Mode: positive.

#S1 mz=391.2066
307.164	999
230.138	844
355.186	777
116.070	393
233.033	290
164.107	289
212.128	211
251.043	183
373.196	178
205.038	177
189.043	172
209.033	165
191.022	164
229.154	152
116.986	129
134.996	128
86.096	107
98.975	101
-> C17H31N2O8+; most likely C17H30N2O8 as [M+H]+. No structure assigned. Likely class: Carboxylic acids and derivatives. Confidence 0.94. It comes off at 72 s.
Assigned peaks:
373.196 C17H29N2O7+ (loss of H2O)
355.186 C17H27N2O6+ (loss of 2 H2O)
307.164 C16H23N2O4+ (loss of CH8O4)
230.138 C11H20NO4+
229.154 C11H21N2O3+
212.128 C11H18NO3+
164.107 C10H14NO+
116.070 C5H10NO2+
86.096 C5H12N+
Possible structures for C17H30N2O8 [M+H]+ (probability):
15% CC(C)CC(NCC(=O)C(O)C(O)C(O)CO)C(=O)N1CCCC1C(=O)O (in silico)
85% something else

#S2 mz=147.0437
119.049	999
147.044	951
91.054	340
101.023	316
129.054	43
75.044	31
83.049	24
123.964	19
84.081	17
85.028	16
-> Composition C9H7O2+; not identified further. Confidence 0.99. It comes off at 73 s.
Assigned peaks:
147.044 C9H7O2+ precursor
119.049 C8H7O+ (loss of CO)
91.054 C7H7+ (loss of C2O2)

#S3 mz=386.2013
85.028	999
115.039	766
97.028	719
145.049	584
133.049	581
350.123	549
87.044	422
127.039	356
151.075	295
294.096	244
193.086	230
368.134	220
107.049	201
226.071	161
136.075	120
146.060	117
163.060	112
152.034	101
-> C15H32NO10+; most likely C15H28O10 as [M+NH4]+. No structure assigned. Confidence 0.92. It comes off at 73 s.
Assigned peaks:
193.086 C11H13O3+
163.060 C6H11O5+
152.034 C7H6NO3+
151.075 C9H11O2+
145.049 C6H9O4+
133.049 C5H9O4+
127.039 C6H7O3+
115.039 C5H7O3+
107.049 C7H7O+
97.028 C5H5O2+
87.044 C4H7O2+
85.028 C4H5O2+
Possible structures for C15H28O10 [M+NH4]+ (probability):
7% CCCCOC1OC(COC2OCC(O)C(O)C2O)C(O)C(O)C1O (in silico)
5% CCC(C)OC1OC(COC2OCC(O)C(O)C2O)C(O)C(O)C1O (in silico)
4% CC(C)COC1OC(COC2OCC(O)C(O)C2O)C(O)C(O)C1O (in silico)
84% something else

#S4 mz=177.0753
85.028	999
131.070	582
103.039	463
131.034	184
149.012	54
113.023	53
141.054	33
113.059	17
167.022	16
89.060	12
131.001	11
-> C7H13O5+; most likely C7H12O5 as [M+H]+. No structure assigned. Confidence 0.97. It comes off at 75 s.
Assigned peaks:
131.070 C6H11O3+ (loss of CH2O2)
131.034 C5H7O4+ (loss of C2H6O)
113.023 C5H5O3+ (loss of C2H8O2)
103.039 C4H7O3+ (loss of C3H6O2)
85.028 C4H5O2+ (loss of C3H8O3)

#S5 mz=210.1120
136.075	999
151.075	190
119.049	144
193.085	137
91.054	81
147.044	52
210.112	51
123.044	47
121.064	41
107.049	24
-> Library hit: Tyrosine ethyl ester; C11H15NO3; [M+H]+; CCOC(=O)C(N)Cc1ccc(O)cc1. No standard was run, so an isomer is possible. Class: Organic acids and derivatives / Carboxylic acids and derivatives. It comes off at 76 s.
Assigned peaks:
210.112 C11H16NO3+ precursor
193.085 C11H13O3+ (loss of NH3)
151.075 C9H11O2+ (loss of C2H5NO)
147.044 C9H7O2+ (loss of C2H9NO)
136.075 C8H10NO+ tyrosine immonium
123.044 C7H7O2+ (loss of C4H9NO)
121.064 C8H9O+ (loss of C3H7NO2)
119.049 C8H7O+ (loss of C3H9NO2)
107.049 C7H7O+ hydroxybenzyl
91.054 C7H7+ benzyl/tropylium

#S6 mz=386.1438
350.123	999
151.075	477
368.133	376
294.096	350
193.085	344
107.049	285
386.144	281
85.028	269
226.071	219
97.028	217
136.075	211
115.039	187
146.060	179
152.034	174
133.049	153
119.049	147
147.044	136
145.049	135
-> C17H24NO9+; most likely C17H23NO9 as [M+H]+. No structure assigned. Likely class: Carboxylic acids and derivatives. Confidence 0.96. It comes off at 76 s.
Assigned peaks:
386.144 C17H24NO9+ precursor
368.133 C17H22NO8+ (loss of H2O)
350.123 C17H20NO7+ (loss of 2 H2O)
294.096 C14H16NO6+ (loss of C3H8O3)
226.071 C10H12NO5+
193.085 C11H13O3+
152.034 C7H6NO3+
151.075 C9H11O2+
147.044 C9H7O2+
146.060 C9H8NO+
145.049 C6H9O4+
136.075 C8H10NO+
133.049 C5H9O4+
119.049 C8H7O+
115.039 C5H7O3+
107.049 C7H7O+
97.028 C5H5O2+
85.028 C4H5O2+
Possible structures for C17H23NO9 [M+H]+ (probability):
20% CCOC(=O)C(Cc1ccc(O)cc1)NC(=O)C1OC(O)C(O)C(O)C1O (in silico)
80% something else

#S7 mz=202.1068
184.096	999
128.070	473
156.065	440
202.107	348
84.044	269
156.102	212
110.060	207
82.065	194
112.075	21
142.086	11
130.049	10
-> Composition C9H16NO4+; not identified further. Likely class: Carboxylic acids and derivatives. Confidence 1.00. It comes off at 76 s.
Assigned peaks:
202.107 C9H16NO4+ precursor
184.096 C9H14NO3+ (loss of H2O)
156.102 C8H14NO2+ (loss of CH2O2)
156.065 C7H10NO3+ (loss of C2H6O)
128.070 C6H10NO2+ (loss of C3H6O2)
110.060 C6H8NO+ (loss of C3H8O3)
84.044 C4H6NO+
82.065 C5H8N+

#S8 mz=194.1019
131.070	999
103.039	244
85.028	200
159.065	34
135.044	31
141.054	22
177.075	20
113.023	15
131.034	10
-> Composition C7H16NO5+; not identified further. Confidence 1.00. It comes off at 77 s.
Assigned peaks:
131.070 C6H11O3+ (loss of CH5NO2)
103.039 C4H7O3+ (loss of C3H9NO2)
85.028 C4H5O2+

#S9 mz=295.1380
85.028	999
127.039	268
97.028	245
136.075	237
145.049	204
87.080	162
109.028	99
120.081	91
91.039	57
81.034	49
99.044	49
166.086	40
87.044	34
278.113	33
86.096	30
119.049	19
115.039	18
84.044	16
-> C12H23O8+; most likely C12H22O8 as [M+H]+. No structure assigned. Confidence 0.98. It comes off at 84 s.
Assigned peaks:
145.049 C6H9O4+
127.039 C6H7O3+
109.028 C6H5O2+
99.044 C5H7O2+
97.028 C5H5O2+
91.039 C3H7O3+
87.080 C5H11O+
85.028 C4H5O2+
81.034 C5H5O+

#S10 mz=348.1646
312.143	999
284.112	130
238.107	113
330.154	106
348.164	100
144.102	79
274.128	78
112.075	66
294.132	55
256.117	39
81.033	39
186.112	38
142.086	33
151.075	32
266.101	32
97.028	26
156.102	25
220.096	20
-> Composition C15H26NO8+; not identified further. Confidence 1.00. It comes off at 85 s.
Assigned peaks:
348.164 C15H26NO8+ precursor
330.154 C15H24NO7+ (loss of H2O)
312.143 C15H22NO6+ (loss of 2 H2O)
294.132 C15H20NO5+ (loss of 3 H2O)
284.112 C13H18NO6+ (loss of C2H8O2)
274.128 C12H20NO6+ (loss of C3H6O2)
238.107 C12H16NO4+
144.102 C7H14NO2+
112.075 C6H10NO+

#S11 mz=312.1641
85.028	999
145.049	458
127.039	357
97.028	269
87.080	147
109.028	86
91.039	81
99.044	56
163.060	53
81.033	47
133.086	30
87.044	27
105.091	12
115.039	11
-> C12H26NO8+; most likely C12H22O8 as [M+NH4]+. No structure assigned. Confidence 1.00. It comes off at 87 s.
Assigned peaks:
163.060 C6H11O5+
145.049 C6H9O4+
127.039 C6H7O3+
109.028 C6H5O2+
99.044 C5H7O2+
97.028 C5H5O2+
91.039 C3H7O3+
87.080 C5H11O+
85.028 C4H5O2+
81.033 C5H5O+

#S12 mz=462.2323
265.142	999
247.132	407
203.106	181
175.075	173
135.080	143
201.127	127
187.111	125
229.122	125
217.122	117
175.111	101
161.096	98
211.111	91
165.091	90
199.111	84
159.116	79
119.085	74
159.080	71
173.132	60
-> C21H36NO10+; most likely C21H32O10 as [M+NH4]+. No structure assigned. Likely class: Prenol lipids. Confidence 0.98. It comes off at 87 s.
Assigned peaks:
265.142 C15H21O4+
247.132 C15H19O3+
229.122 C15H17O2+
217.122 C14H17O2+
211.111 C15H15O+
203.106 C13H15O2+
201.127 C14H17O+
199.111 C14H15O+
187.111 C13H15O+
175.111 C12H15O+
175.075 C11H11O2+
173.132 C13H17+
165.091 C10H13O2+
161.096 C11H13O+
159.116 C12H15+
159.080 C11H11O+
135.080 C9H11O+
119.085 C9H11+
Possible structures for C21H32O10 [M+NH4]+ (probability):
27% dihydrophaseic acid 4-O-glucoside, CC(C=CC1(O)C2(C)COC1(C)CC(OC1OC(CO)C(O)C(O)C1O)C2)=CC(=O)O
5% CC1C2(OC3OC(CO)C(O)C(O)C3O)CC34CC(=O)OC3(CC(O)C4C)C1(C)CO2
68% something else

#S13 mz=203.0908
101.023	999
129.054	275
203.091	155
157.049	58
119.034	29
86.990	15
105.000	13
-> Composition C9H15O5+; not identified further. Confidence 1.00. It comes off at 90 s.
Assigned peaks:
203.091 C9H15O5+ precursor
157.049 C7H9O4+ (loss of C2H6O)
129.054 C6H9O3+ (loss of C3H6O2)
101.023 C4H5O3+

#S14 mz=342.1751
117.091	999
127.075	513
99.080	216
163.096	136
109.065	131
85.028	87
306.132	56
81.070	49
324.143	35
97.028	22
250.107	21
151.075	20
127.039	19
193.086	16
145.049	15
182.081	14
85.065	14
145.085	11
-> C13H28NO9+; most likely C13H24O9 as [M+NH4]+. No structure assigned. Likely class: Fatty Acyls. Confidence 0.99. It comes off at 90 s.
Assigned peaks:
163.096 C7H15O4+
127.075 C7H11O2+
117.091 C6H13O2+
109.065 C7H9O+
99.080 C6H11O+
85.028 C4H5O2+
81.070 C6H9+

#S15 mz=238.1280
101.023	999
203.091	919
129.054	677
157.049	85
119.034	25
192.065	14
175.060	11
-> Composition C9H20NO6+; not identified further. Confidence 0.99. It comes off at 92 s.
Assigned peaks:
203.091 C9H15O5+ (loss of H2O + NH3)
157.049 C7H9O4+ (loss of C2H11NO2)
129.054 C6H9O3+
101.023 C4H5O3+

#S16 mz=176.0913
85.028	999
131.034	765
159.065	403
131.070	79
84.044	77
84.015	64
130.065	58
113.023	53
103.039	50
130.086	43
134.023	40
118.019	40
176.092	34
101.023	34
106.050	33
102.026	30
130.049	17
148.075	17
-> Composition C7H14NO4+; not identified further. Confidence 1.00. It comes off at 92 s.
Assigned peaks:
176.092 C7H14NO4+ precursor
159.065 C7H11O4+ (loss of NH3)
131.070 C6H11O3+ (loss of CH3NO)
131.034 C5H7O4+ (loss of C2H7N)
113.023 C5H5O3+ (loss of C2H9NO)
103.039 C4H7O3+ (loss of C3H7NO)
85.028 C4H5O2+ (loss of C3H9NO2)
Possible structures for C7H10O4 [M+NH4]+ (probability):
16% ethyl 5-oxooxolane-2-carboxylate, CCOC(=O)C1CCC(=O)O1
84% something else

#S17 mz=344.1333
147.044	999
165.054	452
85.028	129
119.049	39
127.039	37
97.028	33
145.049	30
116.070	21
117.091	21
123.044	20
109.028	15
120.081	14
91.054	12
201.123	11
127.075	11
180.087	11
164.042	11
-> C15H22NO8+; most likely C15H18O8 as [M+NH4]+. No structure assigned. Likely class: Organooxygen compounds. Confidence 1.00. It comes off at 93 s.
Assigned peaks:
165.054 C9H9O3+
147.044 C9H7O2+
85.028 C4H5O2+
Possible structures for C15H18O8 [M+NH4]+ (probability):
30% O=C(O)C=Cc1ccc(OC2OC(CO)C(O)C(O)C2O)cc1
8% Coumaroyl Hexoside, O=C(C=Cc1ccc(O)cc1)OC1OC(CO)C(O)C(O)C1O
5% O=C(O)C=Cc1ccccc1OC1OC(CO)C(O)C(O)C1O
57% something else

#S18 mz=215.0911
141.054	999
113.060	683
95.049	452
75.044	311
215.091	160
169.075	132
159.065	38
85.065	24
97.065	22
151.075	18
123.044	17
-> C10H15O5+; most likely C10H14O5 as [M+H]+. No structure assigned. Confidence 0.71. It comes off at 94 s.
Assigned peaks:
215.091 C10H15O5+ precursor
141.054 C7H9O3+ (loss of C3H6O2)
113.060 C6H9O2+
95.049 C6H7O+
75.044 C3H7O2+

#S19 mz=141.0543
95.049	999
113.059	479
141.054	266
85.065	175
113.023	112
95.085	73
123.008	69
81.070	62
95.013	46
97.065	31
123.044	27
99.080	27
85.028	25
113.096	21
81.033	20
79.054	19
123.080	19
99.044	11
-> Composition C7H9O3+; not identified further. Confidence 0.99. It comes off at 99 s.
Assigned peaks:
141.054 C7H9O3+ precursor
113.059 C6H9O2+ (loss of CO)
113.023 C5H5O3+ (loss of C2H4)
95.049 C6H7O+ (loss of CH2O2)
95.013 C5H3O2+ (loss of C2H6O)
85.065 C5H9O+ (loss of C2O2)

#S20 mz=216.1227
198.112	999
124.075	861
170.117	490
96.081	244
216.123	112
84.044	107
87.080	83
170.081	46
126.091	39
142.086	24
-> C10H18NO4+; most likely C10H17NO4 as [M+H]+. No structure assigned. Likely class: Carboxylic acids and derivatives. Confidence 0.93. It comes off at 102 s.
Assigned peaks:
216.123 C10H18NO4+ precursor
198.112 C10H16NO3+ (loss of H2O)
170.117 C9H16NO2+ (loss of CH2O2)
170.081 C8H12NO3+ (loss of C2H6O)
124.075 C7H10NO+ (loss of C3H8O3)
96.081 C6H10N+
87.080 C5H11O+
84.044 C4H6NO+

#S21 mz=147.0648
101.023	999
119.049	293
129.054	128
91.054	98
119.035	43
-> C6H11O4+; most likely C6H10O4 as [M+H]+. No structure assigned. Confidence 0.91. It comes off at 103 s.
Assigned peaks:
129.054 C6H9O3+ (loss of H2O)
101.023 C4H5O3+ (loss of C2H6O)
Possible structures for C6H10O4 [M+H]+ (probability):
41% 4-Ethoxy-4-oxobutanoic acid, CCOC(=O)CCC(=O)O
3% ethyl 4-hydroxy-3-oxobutanoate, CCOC(=O)CC(=O)CO
56% something else

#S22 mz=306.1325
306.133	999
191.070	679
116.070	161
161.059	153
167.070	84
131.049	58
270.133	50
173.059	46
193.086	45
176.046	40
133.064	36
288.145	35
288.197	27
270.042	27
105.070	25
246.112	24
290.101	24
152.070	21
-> Composition C16H20NO5+; not identified further. Likely class: Carboxylic acids and derivatives. Confidence 0.99. It comes off at 104 s.
Assigned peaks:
306.133 C16H20NO5+ precursor
193.086 C11H13O3+
191.070 C11H11O3+
173.059 C11H9O2+
167.070 C9H11O3+
161.059 C10H9O2+
133.064 C9H9O+
131.049 C9H7O+
116.070 C5H10NO2+

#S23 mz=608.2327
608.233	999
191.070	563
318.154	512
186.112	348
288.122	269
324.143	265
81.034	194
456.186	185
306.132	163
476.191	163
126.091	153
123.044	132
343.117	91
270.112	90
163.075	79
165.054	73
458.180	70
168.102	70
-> Composition C29H38NO13+; not identified further. Confidence 0.97. It comes off at 104 s.
Assigned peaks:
608.233 C29H38NO13+ precursor
476.191 C24H30NO9+
458.180 C24H28NO8+
456.186 C21H30NO10+
343.117 C19H19O6+
324.143 C16H22NO6+
318.154 C14H24NO7+
306.132 C16H20NO5+
288.122 C16H18NO4+
270.112 C16H16NO3+
191.070 C11H11O3+
186.112 C9H16NO3+
168.102 C9H14NO2+
165.054 C9H9O3+
163.075 C10H11O2+
126.091 C7H12NO+
123.044 C7H7O2+
81.034 C5H5O+

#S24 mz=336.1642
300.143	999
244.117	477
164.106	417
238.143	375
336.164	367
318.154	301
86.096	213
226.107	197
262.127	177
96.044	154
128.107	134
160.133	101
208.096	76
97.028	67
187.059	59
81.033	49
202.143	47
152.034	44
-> C14H26NO8+; most likely C14H25NO8 as [M+H]+. No structure assigned. Confidence 0.97. It comes off at 104 s.
Assigned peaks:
336.164 C14H26NO8+ precursor
318.154 C14H24NO7+ (loss of H2O)
300.143 C14H22NO6+ (loss of 2 H2O)
262.127 C11H20NO6+ (loss of C3H6O2)
244.117 C11H18NO5+ (loss of C3H8O3)
238.143 C13H20NO3+ (loss of CH6O5)
226.107 C11H16NO4+
208.096 C11H14NO3+
202.143 C10H20NO3+
187.059 C8H11O5+
164.106 C10H14NO+
160.133 C8H18NO2+
152.034 C7H6NO3+
128.107 C7H14NO+
97.028 C5H5O2+
96.044 C5H6NO+
86.096 C5H12N+
81.033 C5H5O+

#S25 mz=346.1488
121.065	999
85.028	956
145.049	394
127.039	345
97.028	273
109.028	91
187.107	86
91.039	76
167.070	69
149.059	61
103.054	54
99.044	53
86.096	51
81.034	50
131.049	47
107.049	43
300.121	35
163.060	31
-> Composition C15H24NO8+; not identified further. Confidence 1.00. It comes off at 105 s.
Assigned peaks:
167.070 C9H11O3+
149.059 C9H9O2+
145.049 C6H9O4+
131.049 C9H7O+
127.039 C6H7O3+
121.065 C8H9O+
109.028 C6H5O2+
107.049 C7H7O+
103.054 C8H7+
99.044 C5H7O2+
97.028 C5H5O2+
91.039 C3H7O3+
85.028 C4H5O2+
81.034 C5H5O+

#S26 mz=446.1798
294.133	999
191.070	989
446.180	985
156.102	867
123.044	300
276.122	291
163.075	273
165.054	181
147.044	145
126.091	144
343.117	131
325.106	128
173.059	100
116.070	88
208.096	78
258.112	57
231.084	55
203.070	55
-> Composition C23H28NO8+; not identified further. Confidence 0.99. It comes off at 105 s.
Assigned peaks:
446.180 C23H28NO8+ precursor
343.117 C19H19O6+
325.106 C19H17O5+
294.133 C15H20NO5+
276.122 C15H18NO4+
258.112 C15H16NO3+
208.096 C11H14NO3+
203.070 C12H11O3+
191.070 C11H11O3+
173.059 C11H9O2+
165.054 C9H9O3+
163.075 C10H11O2+
156.102 C8H14NO2+
147.044 C9H7O2+
126.091 C7H12NO+
123.044 C7H7O2+
116.070 C5H10NO2+

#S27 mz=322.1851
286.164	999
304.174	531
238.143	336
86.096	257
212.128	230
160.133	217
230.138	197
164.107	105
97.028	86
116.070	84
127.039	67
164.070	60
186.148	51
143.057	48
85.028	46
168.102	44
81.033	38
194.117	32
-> Level 3: related to the [M+H]+ ion of a known compound, CC(C)CC(NC(C=O)C(O)C(O)C(O)CO)C(=O)O, with +C2H4 (+28.0313 Da). Likely C14H27NO7, observed as [M+H]+. The link is tentative. It comes off at 108 s.
Assigned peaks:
304.174 C14H26NO6+ (loss of H2O)
286.164 C14H24NO5+ (loss of 2 H2O)
238.143 C13H20NO3+ (loss of CH8O4)
230.138 C11H20NO4+ (loss of C3H8O3)
212.128 C11H18NO3+
194.117 C11H16NO2+
186.148 C10H20NO2+
164.107 C10H14NO+
160.133 C8H18NO2+
127.039 C6H7O3+
97.028 C5H5O2+
86.096 C5H12N+
85.028 C4H5O2+

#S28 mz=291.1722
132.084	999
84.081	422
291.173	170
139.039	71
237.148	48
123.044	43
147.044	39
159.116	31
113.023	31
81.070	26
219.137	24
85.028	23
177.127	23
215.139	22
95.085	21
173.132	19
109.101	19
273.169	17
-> C13H27N2O3S+; most likely C13H26N2O3S as [M+H]+. No structure assigned. Likely class: Carboxylic acids and derivatives. Confidence 0.96. It comes off at 108 s.
Assigned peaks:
291.173 C13H27N2O3S+ precursor
139.039 C7H7O3+
132.084 C6H14NS+
123.044 C7H7O2+
84.081 C5H10N+

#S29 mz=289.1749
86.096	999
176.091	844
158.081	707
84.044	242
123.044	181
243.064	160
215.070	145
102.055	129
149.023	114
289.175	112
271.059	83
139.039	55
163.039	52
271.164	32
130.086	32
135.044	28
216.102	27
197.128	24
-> C13H25N2O5+; most likely C13H24N2O5 as [M+H]+. No structure assigned. Likely class: Carboxylic acids and derivatives. Confidence 0.96. It comes off at 111 s.
Assigned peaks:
289.175 C13H25N2O5+ precursor
176.091 C7H14NO4+
158.081 C7H12NO3+
149.023 C8H5O3+
139.039 C7H7O3+
123.044 C7H7O2+
102.055 C4H8NO2+
86.096 C5H12N+
84.044 C4H6NO+
Possible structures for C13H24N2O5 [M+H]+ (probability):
13% CCOC(=O)C(CCC(=O)O)NC(=O)C(N)C(C)CC (in silico)
87% something else

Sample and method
Mass spectrometer: Q Exactive
Run type: standard
Extract: methanol-water (1:1)
Material: wine stain extract
Method: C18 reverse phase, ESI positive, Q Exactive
Data set: phase2 1000 teeth
